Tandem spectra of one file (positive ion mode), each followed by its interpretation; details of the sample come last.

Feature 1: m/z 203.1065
67.8815 2
81.0704 3 C6H9+
84.9603 2
95.0495 2 C6H7O+
105.0702 3 C8H9+ loss of C5H6O2
107.0855 2
109.1015 2
119.0857 3 C9H11+ loss of C4H4O2
121.1014 3 C9H13+ loss of C4H2O2
128.9512 4
133.1013 4 C10H13+ loss of C3H2O2
133.9747 6
147.1168 7 C11H15+ loss of C2O2
161.0961 52 C11H13O+ loss of C2H2O
161.1326 3
175.0752 5 C11H11O2+ loss of C2H4
175.1120 9 C12H15O+ loss of CO
179.9908 12
185.0962 13 C13H13O+ loss of H2O
198.0015 4
203.1065 100 precursor
ID: The ion is C13H15O2+. (p = 1.00). RT = 735 s

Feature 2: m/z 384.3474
60.0451 95 C2H6NO+
61.0639 4
69.0706 7 C5H9+
74.0607 14 C3H8NO+
81.0705 9 C6H9+
93.0703 6 C7H9+
95.0862 10 C7H11+
130.1228 48 C7H16NO+
133.1012 5 C10H13+
135.1177 5 C10H15+
167.9910 3
194.7776 4
262.2528 4
280.2633 43 C18H34NO+
298.2742 65 C18H36NO2+ loss of C5H10O
384.3472 100 precursor
ID: The ion is C23H46NO3+. (p = 0.95). RT = 736 s

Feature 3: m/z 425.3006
67.0549 4
79.0548 2
81.0705 7 C6H9+
83.0609 13 C4H7N2+
84.0450 24 C4H6NO+
93.0704 3
95.0860 7 C7H11+
101.0713 11 C4H9N2O+
102.0554 7 C4H8NO2+
105.0703 1
107.0858 3
109.1015 4
119.0857 1
121.1014 5 C9H13+
129.0661 53 C5H9N2O2+
130.0501 100 C5H8NO3+
131.0856 3
133.1015 2
135.1170 4
145.1013 2
147.0765 59 C5H11N2O3+
147.1169 2
148.0604 2
149.1325 3
159.1170 2
161.1324 3
233.2262 1
243.2115 3
261.2212 15 C18H29O+
278.2478 2
327.2321 2
344.2579 2
372.2543 1
389.2800 1
390.2636 4 C23H36NO4+ loss of H2O + NH3
407.2906 11 C23H39N2O4+ loss of H2O
ID: Ion C23H41N2O5+, likely [M+H]+ of C23H40N2O5; structure open. Likely class: Carboxylic acids and derivatives. (p = 0.90). RT = 743 s

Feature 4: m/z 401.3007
60.9111 1
76.0658 1
79.9142 1
81.0704 1
83.0610 12 C4H7N2+
83.0863 4
84.0449 22 C4H6NO+
92.8980 1
95.0860 2
97.1017 2
101.0714 10 C4H9N2O+
102.0554 5 C4H8NO2+
103.9935 1
129.0661 50 C5H9N2O2+
130.0501 100 C5H8NO3+
139.1117 2
147.0765 43 C5H11N2O3+
148.0607 2
165.9474 2
237.2210 9 C16H29O+
254.2481 7 C16H32NO+
263.0550 1
363.1891 1
365.2806 4 C21H37N2O3+ loss of 2 H2O
366.2644 8 C21H36NO4+ loss of H2O + NH3
371.8347 1
383.2905 28 C21H39N2O4+ loss of H2O
384.2738 2
ID: Ion C21H41N2O5+, likely [M+H]+ of C21H40N2O5; structure open. Likely class: Carboxylic acids and derivatives. (p = 1.00). RT = 746 s.
Ranked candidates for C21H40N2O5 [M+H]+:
  0.09 CCCCCCCCC(O)CCCCCCC(=O)NC(CCC(N)=O)C(=O)O (in silico)
  0.07 3-hydroxyhexadecanoyl glutamine, CCCCCCCCCCCCCC(O)CC(=O)NC(CCC(N)=O)C(=O)O (in silico)
  0.05 NC(=O)CCC(NC(=O)CCCCCCCCCCCCCCCO)C(=O)O (in silico)
  0.79 something else

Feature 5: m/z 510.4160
60.0451 24 C2H6NO+
68.0507 3
70.9632 3
95.0860 4 C7H11+
102.8698 3
192.9457 4
238.1798 9 C14H24NO2+
256.1906 50 C14H26NO3+
280.2633 12 C18H34NO+
298.2740 9 C18H36NO2+
310.1303 3
492.4040 6
510.4155 100 precursor
ID: The ion is C30H56NO5+. (p = 0.96). RT = 762 s

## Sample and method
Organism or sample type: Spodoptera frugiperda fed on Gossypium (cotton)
Mass spectrometer: Q Exactive
Preparation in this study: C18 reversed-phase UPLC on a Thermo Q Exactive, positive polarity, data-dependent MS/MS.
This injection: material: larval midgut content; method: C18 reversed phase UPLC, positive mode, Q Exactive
Title: Massive Cotton pos gutcontent faeces
Accession: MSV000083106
